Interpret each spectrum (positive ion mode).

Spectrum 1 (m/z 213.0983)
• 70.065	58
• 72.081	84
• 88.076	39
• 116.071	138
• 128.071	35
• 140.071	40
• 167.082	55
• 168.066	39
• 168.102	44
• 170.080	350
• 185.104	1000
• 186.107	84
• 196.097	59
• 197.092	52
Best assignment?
Ion C8H13N4O3+, likely [M+H]+ of C8H12N4O3; structure open. It comes off at 0.6 min.
Annotated peaks: 185.104 = C7H13N4O2+ (loss of CO); 170.080 = C6H10N4O2+•; 116.071 = C5H10NO2+ (loss of C3H3N3O); 72.081 = C4H10N+; 70.065 = C4H8N+
Candidates for C8H12N4O3 [M+H]+, with the chance of each: CN(C=O)c1c(N)n(C)c(=O)n(C)c1=O: 48%; none of these: 52%

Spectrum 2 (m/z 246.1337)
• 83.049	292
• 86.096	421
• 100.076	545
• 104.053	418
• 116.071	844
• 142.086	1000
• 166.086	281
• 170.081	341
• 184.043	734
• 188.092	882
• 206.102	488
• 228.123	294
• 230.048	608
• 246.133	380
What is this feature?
Ion C11H20NO5+, likely [M+H]+ of C11H19NO5; structure open. It comes off at 0.6 min.
Annotated peaks: 246.133 = C11H20NO5+ precursor; 228.123 = C11H18NO4+ (loss of H2O); 206.102 = C8H16NO5+ (loss of C3H4); 188.092 = C8H14NO4+ (loss of C3H6O); 170.081 = C8H12NO3+ (loss of C3H8O2); 166.086 = C9H12NO2+ (loss of C2H8O3); 142.086 = C7H12NO2+; 116.071 = C5H10NO2+; 100.076 = C5H10NO+; 86.096 = C5H12N+; 83.049 = C5H7O+

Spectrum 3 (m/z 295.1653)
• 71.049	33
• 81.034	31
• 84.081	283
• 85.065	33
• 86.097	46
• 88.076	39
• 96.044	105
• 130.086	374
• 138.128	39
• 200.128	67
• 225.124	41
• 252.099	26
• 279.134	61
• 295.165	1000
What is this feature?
Ion formula C15H23N2O4+; adduct and structure open. Likely class: Carboxylic acids and derivatives. It comes off at 0.7 min.
Annotated peaks: 295.165 = C15H23N2O4+ precursor; 279.134 = C14H19N2O4+ (loss of CH4); 225.124 = C11H17N2O3+ (loss of C4H6O); 200.128 = C10H18NO3+ (loss of C5H5NO); 138.128 = C9H16N+; 130.086 = C6H12NO2+; 96.044 = C5H6NO+; 88.076 = C4H10NO+; 86.097 = C5H12N+; 85.065 = C5H9O+; 84.081 = C5H10N+; 81.034 = C5H5O+; 71.049 = C4H7O+

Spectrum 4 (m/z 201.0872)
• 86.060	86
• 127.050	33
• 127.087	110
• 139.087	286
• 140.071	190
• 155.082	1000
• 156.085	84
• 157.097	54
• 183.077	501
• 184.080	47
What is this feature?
Ion C8H13N2O4+, likely [M+H]+ of C8H12N2O4; structure open. It comes off at 0.7 min.
Annotated peaks: 183.077 = C8H11N2O3+ (loss of H2O); 157.097 = C7H13N2O2+ (loss of CO2); 155.082 = C7H11N2O2+ (loss of CH2O2); 140.071 = C7H10NO2+ (loss of CH3NO2); 139.087 = C7H11N2O+ (loss of CH2O3); 127.087 = C6H11N2O+ (loss of C2H2O3); 86.060 = C4H8NO+

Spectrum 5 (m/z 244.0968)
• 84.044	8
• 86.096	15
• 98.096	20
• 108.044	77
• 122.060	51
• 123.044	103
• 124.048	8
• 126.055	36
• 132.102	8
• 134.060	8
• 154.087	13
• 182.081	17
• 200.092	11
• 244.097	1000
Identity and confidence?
Ion C14H14NO3+, likely [M+H]+ of C14H13NO3; structure open. It comes off at 0.7 min.
Annotated peaks: 244.097 = C14H14NO3+ precursor; 134.060 = C8H8NO+; 126.055 = C6H8NO2+; 123.044 = C7H7O2+; 122.060 = C7H8NO+; 108.044 = C6H6NO+; 84.044 = C4H6NO+

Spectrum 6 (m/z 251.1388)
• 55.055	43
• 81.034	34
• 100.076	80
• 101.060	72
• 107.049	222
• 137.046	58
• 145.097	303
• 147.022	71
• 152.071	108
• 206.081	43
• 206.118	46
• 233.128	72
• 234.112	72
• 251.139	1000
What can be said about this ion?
Ion formula C13H19N2O3+; adduct and structure open. It comes off at 0.7 min.
Annotated peaks: 251.139 = C13H19N2O3+ precursor; 234.112 = C13H16NO3+ (loss of NH3); 233.128 = C13H17N2O2+ (loss of H2O); 206.118 = C12H16NO2+ (loss of CH3NO); 206.081 = C11H12NO3+ (loss of C2H7N); 152.071 = C8H10NO2+ (loss of C5H9NO); 145.097 = C6H13N2O2+; 107.049 = C7H7O+; 101.060 = C5H9O2+; 100.076 = C5H10NO+; 81.034 = C5H5O+; 55.055 = C4H7+

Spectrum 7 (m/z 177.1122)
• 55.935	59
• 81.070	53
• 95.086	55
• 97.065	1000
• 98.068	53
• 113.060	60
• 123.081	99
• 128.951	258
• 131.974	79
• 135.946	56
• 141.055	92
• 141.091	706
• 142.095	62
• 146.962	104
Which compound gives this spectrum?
Ion C8H17O4+, likely [M+H]+ of C8H16O4; structure open. It comes off at 0.7 min.
Annotated peaks: 141.091 = C8H13O2+ (loss of 2 H2O); 123.081 = C8H11O+ (loss of 3 H2O); 113.060 = C6H9O2+ (loss of C2H8O2); 97.065 = C6H9O+ (loss of C2H8O3); 95.086 = C7H11+ (loss of CH6O4); 81.070 = C6H9+ (loss of C2H8O4)
Candidates for C8H16O4 [M+H]+, with the chance of each: CC(O)C1(O)CCC(O)OC1C (in silico): 18%; 2,3-Dihydropyrenophorolic acid, CC(O)CCC(O)CCC(=O)O: 4%; none of these: 78%

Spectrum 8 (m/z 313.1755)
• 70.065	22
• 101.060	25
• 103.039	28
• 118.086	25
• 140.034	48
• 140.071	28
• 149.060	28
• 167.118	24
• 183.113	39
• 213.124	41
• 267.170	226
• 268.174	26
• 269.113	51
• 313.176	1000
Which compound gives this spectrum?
Ion C15H25N2O5+, likely [M+H]+ of C15H24N2O5; structure open. It comes off at 0.7 min.
Annotated peaks: 313.176 = C15H25N2O5+ precursor; 269.113 = C12H17N2O5+ (loss of C3H8); 267.170 = C14H23N2O3+ (loss of CH2O2); 213.124 = C10H17N2O3+; 183.113 = C9H15N2O2+; 167.118 = C9H15N2O+; 149.060 = C9H9O2+; 140.071 = C7H10NO2+; 140.034 = C6H6NO3+; 118.086 = C5H12NO2+; 103.039 = C4H7O3+; 101.060 = C5H9O2+; 70.065 = C4H8N+

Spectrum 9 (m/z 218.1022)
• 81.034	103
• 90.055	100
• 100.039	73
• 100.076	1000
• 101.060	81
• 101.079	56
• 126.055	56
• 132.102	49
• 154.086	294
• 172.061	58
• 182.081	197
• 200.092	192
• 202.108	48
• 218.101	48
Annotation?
Ion C9H16NO5+, likely [M+H]+ of C9H15NO5; structure open. It comes off at 0.7 min.
Annotated peaks: 218.101 = C9H16NO5+ precursor; 200.092 = C9H14NO4+ (loss of H2O); 182.081 = C9H12NO3+ (loss of 2 H2O); 172.061 = C7H10NO4+ (loss of C2H6O); 154.086 = C8H12NO2+ (loss of CH2O2 + H2O); 132.102 = C6H14NO2+ (loss of C3H2O3); 126.055 = C6H8NO2+ (loss of C3H8O3); 101.060 = C5H9O2+; 100.076 = C5H10NO+; 100.039 = C4H6NO2+; 90.055 = C3H8NO2+; 81.034 = C5H5O+

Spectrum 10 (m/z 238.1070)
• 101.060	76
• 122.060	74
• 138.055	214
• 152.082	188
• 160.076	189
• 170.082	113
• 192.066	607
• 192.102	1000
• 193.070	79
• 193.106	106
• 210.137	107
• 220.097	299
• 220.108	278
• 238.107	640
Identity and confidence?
Ion C12H16NO4+, likely [M+H]+ of C12H15NO4; structure open. It comes off at 0.7 min.
Annotated peaks: 238.107 = C12H16NO4+ precursor; 220.097 = C12H14NO3+ (loss of H2O); 192.102 = C11H14NO2+ (loss of CH2O2); 192.066 = C10H10NO3+ (loss of C2H6O); 170.082 = C8H12NO3+ (loss of C4H4O); 160.076 = C10H10NO+ (loss of C2H6O3); 138.055 = C7H8NO2+; 122.060 = C7H8NO+; 101.060 = C5H9O2+

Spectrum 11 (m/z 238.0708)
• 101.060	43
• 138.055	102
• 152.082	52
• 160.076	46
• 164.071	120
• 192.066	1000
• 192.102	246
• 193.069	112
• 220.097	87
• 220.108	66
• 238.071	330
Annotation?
Ion C11H12NO5+, likely [M+H]+ of C11H11NO5; structure open. It comes off at 0.7 min.
Annotated peaks: 238.071 = C11H12NO5+ precursor; 192.066 = C10H10NO3+ (loss of CH2O2); 164.071 = C9H10NO2+ (loss of C2H2O3); 160.076 = C10H10NO+ (loss of CH2O4); 138.055 = C7H8NO2+; 101.060 = C5H9O2+

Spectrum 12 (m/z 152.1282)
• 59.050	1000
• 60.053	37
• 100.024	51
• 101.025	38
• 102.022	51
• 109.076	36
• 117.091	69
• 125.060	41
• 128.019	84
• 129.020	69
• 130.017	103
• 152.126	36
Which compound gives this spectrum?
Ion C6H18NO3+, likely [M+NH4]+ of C6H14O3; structure open. It comes off at 0.7 min.
Annotated peaks: 152.126 = C6H18NO3+ precursor; 117.091 = C6H13O2+ (loss of H2O + NH3); 59.050 = C3H7O+ (loss of C3H11NO2)
Candidates for C6H14O3 [M+NH4]+, with the chance of each: poly(propylene glycol) macromolecule, CC(O)COC(C)CO: 11%; 1,1'-oxydi-2-propanol, CC(O)COCC(C)O: 7%; none of these: 82%

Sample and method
Organism: Homo sapiens
MS platform: Q Exactive
Sample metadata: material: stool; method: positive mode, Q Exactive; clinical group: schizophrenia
Dataset: Schizophrenia and aging study
